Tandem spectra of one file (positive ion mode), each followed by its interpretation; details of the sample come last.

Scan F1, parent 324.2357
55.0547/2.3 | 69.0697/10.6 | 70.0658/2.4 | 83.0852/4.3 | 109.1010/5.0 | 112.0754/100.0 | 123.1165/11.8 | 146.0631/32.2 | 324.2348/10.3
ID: Ion formula probably C19H34NOS+. (p = 0.51). Elutes at 42.7 min.
Fragment ions: 69.0697 = C5H9+; 83.0852 = C6H11+; 109.1010 = C8H13+; 112.0754 = C6H10NO+; 123.1165 = C9H15+; 146.0631 = C6H12NOS+; 324.2348 = C19H34NOS+ (precursor)

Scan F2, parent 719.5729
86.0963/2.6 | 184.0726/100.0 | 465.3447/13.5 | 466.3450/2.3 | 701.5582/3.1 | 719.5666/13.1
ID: Ion C39H80N2O7P+, likely [M+H]+ of C39H79N2O7P; structure open. (p = 0.91). Elutes at 45.6 min.
Fragment ions: 184.0726 = C5H15NO4P+; 465.3447 = C23H50N2O5P+; 719.5666 = C39H80N2O7P+ (precursor)

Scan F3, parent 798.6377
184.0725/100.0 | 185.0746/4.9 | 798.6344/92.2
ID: [M+H]+ of PC O-38:3, C46H88NO7P (rule-based lipid annotation). Elutes at 49.1 min.
Fragment ions: 184.0725 = C5H15NO4P+; 798.6344 = C46H89NO7P+ (precursor)

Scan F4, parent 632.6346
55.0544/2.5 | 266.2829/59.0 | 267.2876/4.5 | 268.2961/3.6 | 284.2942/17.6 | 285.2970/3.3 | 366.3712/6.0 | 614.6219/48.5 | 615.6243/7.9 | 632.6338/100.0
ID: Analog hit: Cer 42:1;O2 | [M+H]+ | delta -18.0106 | -H2O. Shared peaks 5, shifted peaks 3. That gives C42H82NO2+. The scaffold is a hypothesis. Elutes at 51.2 min.
Fragment ions: 266.2829 = C18H36N+; 284.2942 = C18H38NO+; 366.3712 = C24H48NO+; 614.6219 = C42H80NO+ (loss of H2O); 632.6338 = C42H82NO2+ (precursor)

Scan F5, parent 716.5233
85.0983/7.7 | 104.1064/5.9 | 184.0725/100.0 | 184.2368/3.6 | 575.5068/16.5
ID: Composition C39H75NO8P+; not identified further. (p = 1.00). Elutes at 47.2 min.
Fragment ions: 104.1064 = C5H14NO+; 184.0725 = C5H15NO4P+

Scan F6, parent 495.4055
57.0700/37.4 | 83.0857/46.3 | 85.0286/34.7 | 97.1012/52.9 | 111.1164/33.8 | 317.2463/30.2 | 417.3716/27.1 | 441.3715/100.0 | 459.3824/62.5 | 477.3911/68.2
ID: Ion formula probably C30H55O5+. (p = 0.80). Elutes at 43.8 min.
Fragment ions: 57.0700 = C4H9+; 83.0857 = C6H11+; 85.0286 = C4H5O2+; 97.1012 = C7H13+; 111.1164 = C8H15+; 417.3716 = C28H49O2+ (loss of C2H6O3); 441.3715 = C30H49O2+ (loss of 3 H2O); 459.3824 = C30H51O3+ (loss of 2 H2O); 477.3911 = C30H53O4+ (loss of H2O)

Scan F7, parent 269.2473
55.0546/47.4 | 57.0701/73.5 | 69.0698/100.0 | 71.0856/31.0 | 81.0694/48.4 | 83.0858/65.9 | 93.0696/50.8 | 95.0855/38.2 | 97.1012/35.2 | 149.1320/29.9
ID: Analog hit: MG 16:1 | [M+H-H2O]+ | delta -42.0106 | -C2H2O. (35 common, 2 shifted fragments) Ion formula C17H33O2+. Elutes at 38.8 min.
Fragment ions: 55.0546 = C4H7+; 57.0701 = C4H9+; 69.0698 = C5H9+; 71.0856 = C5H11+; 81.0694 = C6H9+; 83.0858 = C6H11+; 93.0696 = C7H9+; 95.0855 = C7H11+; 97.1012 = C7H13+

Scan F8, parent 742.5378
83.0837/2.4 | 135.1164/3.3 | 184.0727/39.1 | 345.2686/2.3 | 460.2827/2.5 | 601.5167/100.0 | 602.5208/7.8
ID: Composition C41H77NO8P+; not identified further. (p = 0.99). Elutes at 47.4 min.
Fragment ions: 184.0727 = C5H15NO4P+; 601.5167 = C39H69O4+

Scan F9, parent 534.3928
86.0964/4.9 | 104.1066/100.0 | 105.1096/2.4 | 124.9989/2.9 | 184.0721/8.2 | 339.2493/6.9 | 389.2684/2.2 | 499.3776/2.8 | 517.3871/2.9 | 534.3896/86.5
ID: Composition C28H57NO6P+; not identified further. (p = 0.99). Elutes at 42.3 min.
Fragment ions: 86.0964 = C5H12N+; 104.1066 = C5H14NO+; 184.0721 = C5H15NO4P+; 534.3896 = C28H57NO6P+ (precursor)

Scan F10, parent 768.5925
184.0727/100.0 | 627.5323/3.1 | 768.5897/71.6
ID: Lipid PC O-36:4 (C44H82NO7P, [M+H]+); chains and positions are not fixed. (p = 0.97). Elutes at 47.8 min.
Fragment ions: 184.0727 = C5H15NO4P+; 768.5897 = C44H83NO7P+ (precursor)

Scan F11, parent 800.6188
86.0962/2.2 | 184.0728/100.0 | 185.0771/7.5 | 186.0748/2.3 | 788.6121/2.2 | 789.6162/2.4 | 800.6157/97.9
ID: Composition C45H87NO8P+; not identified further. Class: Glycerophospholipids. (p = 1.00). Elutes at 48.8 min.
Fragment ions: 184.0728 = C5H15NO4P+; 800.6157 = C45H87NO8P+ (precursor)

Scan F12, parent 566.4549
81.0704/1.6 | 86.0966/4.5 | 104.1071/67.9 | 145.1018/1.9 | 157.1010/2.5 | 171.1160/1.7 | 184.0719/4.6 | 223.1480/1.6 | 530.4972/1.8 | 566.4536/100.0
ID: Composition C30H65NO6P+; not identified further. (p = 0.99). Elutes at 45.9 min.
Fragment ions: 86.0966 = C5H12N+; 104.1071 = C5H14NO+; 184.0719 = C5H15NO4P+; 566.4536 = C30H65NO6P+ (precursor)

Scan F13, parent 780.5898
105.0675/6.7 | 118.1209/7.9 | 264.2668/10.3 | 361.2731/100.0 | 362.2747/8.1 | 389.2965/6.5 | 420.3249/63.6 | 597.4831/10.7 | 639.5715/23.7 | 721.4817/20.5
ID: Composition C45H83NO7P+; not identified further. (p = 1.00). Elutes at 49.4 min.
Fragment ions: 264.2668 = C18H34N+; 361.2731 = C23H37O3+; 597.4831 = C32H70O7P+; 639.5715 = C43H75O3+

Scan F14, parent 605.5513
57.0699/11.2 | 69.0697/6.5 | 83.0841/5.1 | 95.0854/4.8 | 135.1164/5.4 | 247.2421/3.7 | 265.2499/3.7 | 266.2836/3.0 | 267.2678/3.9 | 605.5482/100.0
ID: Composition C39H73O4+; not identified further. (p = 0.97). Elutes at 51.0 min.
Fragment ions: 57.0699 = C4H9+; 69.0697 = C5H9+; 95.0854 = C7H11+; 135.1164 = C10H15+; 247.2421 = C18H31+; 267.2678 = C18H35O+; 605.5482 = C39H73O4+ (precursor)

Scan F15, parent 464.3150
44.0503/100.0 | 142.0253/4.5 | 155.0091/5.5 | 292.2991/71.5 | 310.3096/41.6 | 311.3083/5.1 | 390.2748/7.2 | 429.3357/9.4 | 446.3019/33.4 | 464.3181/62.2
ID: No confident match or formula. Elutes at 41.3 min.

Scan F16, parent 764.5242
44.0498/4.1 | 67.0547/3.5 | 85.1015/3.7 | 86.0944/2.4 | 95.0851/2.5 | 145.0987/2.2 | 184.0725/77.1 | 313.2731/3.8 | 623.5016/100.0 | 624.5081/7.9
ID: Composition C43H75NO8P+; not identified further. (p = 1.00). Elutes at 47.1 min.
Fragment ions: 44.0498 = C2H6N+; 184.0725 = C5H15NO4P+; 623.5016 = C41H67O4+; 624.5081 = C37H71NO4P+

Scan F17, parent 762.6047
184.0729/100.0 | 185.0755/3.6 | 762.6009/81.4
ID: Ion C42H85NO8P+, likely [M+H]+ of C42H84NO8P; structure open. (p = 1.00). Elutes at 48.7 min.
Fragment ions: 184.0729 = C5H15NO4P+; 762.6009 = C42H85NO8P+ (precursor)

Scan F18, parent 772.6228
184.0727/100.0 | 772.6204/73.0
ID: Lipid PC O-36:2 (C44H86NO7P, [M+H]+); chains and positions are not fixed. (p = 0.96). Elutes at 49.5 min.
Fragment ions: 184.0727 = C5H15NO4P+; 772.6204 = C44H87NO7P+ (precursor)

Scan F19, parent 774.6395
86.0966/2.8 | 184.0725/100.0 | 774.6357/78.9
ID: Ion C44H89NO7P+, likely [M+H]+ of C44H88NO7P; structure open. (p = 0.95). Elutes at 49.8 min.
Fragment ions: 184.0725 = C5H15NO4P+; 774.6357 = C44H89NO7P+ (precursor)

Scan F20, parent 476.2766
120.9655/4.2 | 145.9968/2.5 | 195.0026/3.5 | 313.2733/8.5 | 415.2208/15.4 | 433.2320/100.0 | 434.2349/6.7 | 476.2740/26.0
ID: Lipid LPE 16:0 (C21H44NO7P, [M+Na]+), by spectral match. Branching and the place of the chain on the backbone are not determined. Elutes at 39.6 min.
Fragment ions: 145.9968 = C2H6NNaO3P+; 195.0026 = C3H9NaO6P+; 313.2733 = C19H37O3+; 415.2208 = C19H37NaO6P+ (loss of C2H7NO); 433.2320 = C19H39NaO7P+ (loss of C2H5N); 476.2740 = C21H44NNaO7P+ (precursor)

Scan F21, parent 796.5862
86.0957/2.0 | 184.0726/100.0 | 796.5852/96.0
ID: Ion C45H83NO8P+, likely [M+H]+ of C45H82NO8P; structure open. (p = 1.00). Elutes at 47.7 min.
Fragment ions: 184.0726 = C5H15NO4P+; 796.5852 = C45H83NO8P+ (precursor)

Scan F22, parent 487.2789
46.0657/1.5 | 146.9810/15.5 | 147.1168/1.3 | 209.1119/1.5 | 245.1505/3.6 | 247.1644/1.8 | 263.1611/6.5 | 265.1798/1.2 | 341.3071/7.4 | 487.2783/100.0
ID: Composition C23H45NaO7P+; not identified further. Class: Glycerophospholipids. (p = 0.95). Elutes at 42.1 min.
Fragment ions: 146.9810 = C2H5NaO4P+; 147.1168 = C11H15+; 263.1611 = C14H24NaO3+; 265.1798 = C16H25O3+; 487.2783 = C23H45NaO7P+ (precursor)

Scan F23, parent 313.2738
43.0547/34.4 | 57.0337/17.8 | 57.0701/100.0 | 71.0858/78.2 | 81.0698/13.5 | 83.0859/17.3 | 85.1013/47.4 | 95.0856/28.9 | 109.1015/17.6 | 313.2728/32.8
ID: Composition C19H37O3+; not identified further. (p = 1.00). Elutes at 49.5 min.
Fragment ions: 43.0547 = C3H7+; 57.0337 = C3H5O+; 57.0701 = C4H9+; 71.0858 = C5H11+; 81.0698 = C6H9+; 83.0859 = C6H11+; 85.1013 = C6H13+; 95.0856 = C7H11+; 109.1015 = C8H13+; 313.2728 = C19H37O3+ (precursor)

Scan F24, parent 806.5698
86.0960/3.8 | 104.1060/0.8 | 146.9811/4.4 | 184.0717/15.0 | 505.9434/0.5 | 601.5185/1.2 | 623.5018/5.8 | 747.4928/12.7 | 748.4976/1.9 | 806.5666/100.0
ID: Composition C44H82NNaO8P+; not identified further. (p = 0.90). Elutes at 47.7 min.
Fragment ions: 86.0960 = C5H12N+; 104.1060 = C5H14NO+; 146.9811 = C2H5NaO4P+; 184.0717 = C9H12O4+•; 601.5185 = C39H69O4+; 747.4928 = C41H73NaO8P+ (loss of C3H9N); 806.5666 = C44H82NNaO8P+ (precursor)

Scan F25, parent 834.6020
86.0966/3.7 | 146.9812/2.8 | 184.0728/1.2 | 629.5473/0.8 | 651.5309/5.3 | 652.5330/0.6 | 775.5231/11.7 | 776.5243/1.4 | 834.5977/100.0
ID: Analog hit: PC 36:2 | [M+Na]+ | delta +26.0157 | +C2H2. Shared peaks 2, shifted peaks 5. Formula C46H86NO8P, [M+Na]+. Likely change: C2H2 more (two carbons and a double bond). Elutes at 48.6 min.
Fragment ions: 86.0966 = C5H12N+; 146.9812 = C2H5NaO4P+; 834.5977 = C46H86NNaO8P+ (precursor)

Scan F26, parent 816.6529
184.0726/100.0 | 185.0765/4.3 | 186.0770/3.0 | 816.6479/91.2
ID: Ion C46H91NO8P+, likely [M+H]+ of C46H90NO8P; structure open. (p = 1.00). Elutes at 50.2 min.
Fragment ions: 184.0726 = C5H15NO4P+; 816.6479 = C46H91NO8P+ (precursor)

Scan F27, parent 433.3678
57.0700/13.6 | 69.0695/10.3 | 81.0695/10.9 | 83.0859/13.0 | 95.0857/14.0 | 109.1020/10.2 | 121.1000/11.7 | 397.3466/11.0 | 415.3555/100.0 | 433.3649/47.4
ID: Composition C28H49O3+; not identified further. (p = 0.99). Elutes at 43.2 min.
Fragment ions: 57.0700 = C4H9+; 69.0695 = C5H9+; 81.0695 = C6H9+; 83.0859 = C6H11+; 95.0857 = C7H11+; 121.1000 = C9H13+; 397.3466 = C28H45O+ (loss of 2 H2O); 415.3555 = C28H47O2+ (loss of H2O); 433.3649 = C28H49O3+ (precursor)

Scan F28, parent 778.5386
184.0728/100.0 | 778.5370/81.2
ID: Ion C44H77NO8P+, likely [M+H]+ of C44H76NO8P; structure open. (p = 0.96). Elutes at 46.6 min.
Fragment ions: 184.0728 = C5H15NO4P+; 778.5370 = C44H77NO8P+ (precursor)

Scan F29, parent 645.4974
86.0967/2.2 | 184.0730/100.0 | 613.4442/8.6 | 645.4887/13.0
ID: sphingomyelin; SM 30:2;O2; C35H69N2O6P; [M+H]+. Only the total of carbons and double bonds is known. Elutes at 44.4 min.
Fragment ions: 184.0730 = C5H15NO4P+; 645.4887 = C35H70N2O6P+ (precursor)

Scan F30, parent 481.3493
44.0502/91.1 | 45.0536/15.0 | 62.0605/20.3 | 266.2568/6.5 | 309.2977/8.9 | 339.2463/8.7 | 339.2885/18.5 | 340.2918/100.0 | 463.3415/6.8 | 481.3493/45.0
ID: Unknown. Elutes at 40.6 min.

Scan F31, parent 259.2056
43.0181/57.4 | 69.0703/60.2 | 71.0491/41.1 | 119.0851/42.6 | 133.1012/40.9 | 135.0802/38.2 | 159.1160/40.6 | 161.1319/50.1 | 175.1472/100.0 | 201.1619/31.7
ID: Composition C18H27O+; not identified further. Class: Prenol lipids. (p = 1.00). Elutes at 39.6 min.
Fragment ions: 43.0181 = C2H3O+; 69.0703 = C5H9+; 71.0491 = C4H7O+; 119.0851 = C9H11+; 133.1012 = C10H13+; 135.0802 = C9H11O+; 159.1160 = C12H15+; 161.1319 = C12H17+ (loss of C6H10O); 175.1472 = C13H19+ (loss of C5H8O)

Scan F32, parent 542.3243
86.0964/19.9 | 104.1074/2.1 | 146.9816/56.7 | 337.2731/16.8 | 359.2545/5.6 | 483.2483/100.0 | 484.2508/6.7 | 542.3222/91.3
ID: Ion C26H50NNaO7P+, likely [M+Na]+ of C26H50NO7P; structure open. (p = 0.96). Elutes at 38.4 min.
Fragment ions: 86.0964 = C5H12N+; 146.9816 = C2H5NaO4P+; 337.2731 = C21H37O3+; 359.2545 = C21H36NaO3+; 483.2483 = C23H41NaO7P+ (loss of C3H9N); 542.3222 = C26H50NNaO7P+ (precursor)

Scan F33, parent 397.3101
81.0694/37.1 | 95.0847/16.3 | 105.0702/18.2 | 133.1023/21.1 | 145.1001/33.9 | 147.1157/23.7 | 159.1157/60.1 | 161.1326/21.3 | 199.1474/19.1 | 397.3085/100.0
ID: Composition C27H41O2+; not identified further. (p = 1.00). Elutes at 38.2 min.
Fragment ions: 81.0694 = C6H9+; 95.0847 = C7H11+; 105.0702 = C8H9+; 145.1001 = C11H13+; 147.1157 = C11H15+; 159.1157 = C12H15+; 161.1326 = C12H17+; 199.1474 = C15H19+; 397.3085 = C27H41O2+ (precursor)
Structure candidates, most likely first: 0.22 3beta,7alpha-Dihydroxy-5-cholestenoate, CC(CCCC(C)C1CCC2C3C(O)C=C4CC(O)CCC4(C)C3CCC12C)C(=O)O as [M+H-2H2O]+; 0.04 CC(CCCC(C)C1CCC2C3C=CC4=CC(O)CCC4(C)C3CCC12C)C(=O)O as [M+H-H2O]+; 0.04 3beta,4beta-dihydroxycholest-5-en-26-oate, CC(CCCC(C)C1CCC2C3CC=C4C(O)C(O)CCC4(C)C3CCC12C)C(=O)O as [M+H-2H2O]+; 0.70 other

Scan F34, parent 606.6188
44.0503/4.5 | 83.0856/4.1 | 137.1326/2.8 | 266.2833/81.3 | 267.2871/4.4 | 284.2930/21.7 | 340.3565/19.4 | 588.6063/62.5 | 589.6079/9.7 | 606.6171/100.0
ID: Composition C40H80NO2+; not identified further. Class: Sphingolipids. (p = 1.00). Elutes at 50.9 min.
Fragment ions: 44.0503 = C2H6N+; 83.0856 = C6H11+; 266.2833 = C18H36N+; 284.2930 = C18H38NO+; 340.3565 = C22H46NO+; 588.6063 = C40H78NO+ (loss of H2O); 606.6171 = C40H80NO2+ (precursor)

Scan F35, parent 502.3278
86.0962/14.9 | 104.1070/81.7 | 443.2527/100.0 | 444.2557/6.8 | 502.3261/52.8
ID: Composition C24H50NNaO6P+; not identified further. (p = 1.00). Elutes at 40.8 min.
Fragment ions: 86.0962 = C5H12N+; 104.1070 = C5H14NO+; 443.2527 = C21H41NaO6P+ (loss of C3H9N); 502.3261 = C24H50NNaO6P+ (precursor)

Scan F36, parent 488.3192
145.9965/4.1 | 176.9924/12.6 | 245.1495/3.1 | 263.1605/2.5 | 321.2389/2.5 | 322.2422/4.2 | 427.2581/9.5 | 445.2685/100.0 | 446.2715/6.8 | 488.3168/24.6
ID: No annotation. Elutes at 42.6 min.

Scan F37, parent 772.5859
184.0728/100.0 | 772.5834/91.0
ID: Ion C43H83NO8P+, likely [M+H]+ of C43H82NO8P; structure open. (p = 0.95). Elutes at 47.7 min.
Fragment ions: 184.0728 = C5H15NO4P+; 772.5834 = C43H83NO8P+ (precursor)

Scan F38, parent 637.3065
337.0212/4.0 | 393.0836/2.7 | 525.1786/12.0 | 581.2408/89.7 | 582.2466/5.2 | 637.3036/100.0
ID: No annotation. Elutes at 41.5 min.

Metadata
Sample origin: Homo sapiens
Mass spectrometer: 6545 Q-TOF LC/MS
Title: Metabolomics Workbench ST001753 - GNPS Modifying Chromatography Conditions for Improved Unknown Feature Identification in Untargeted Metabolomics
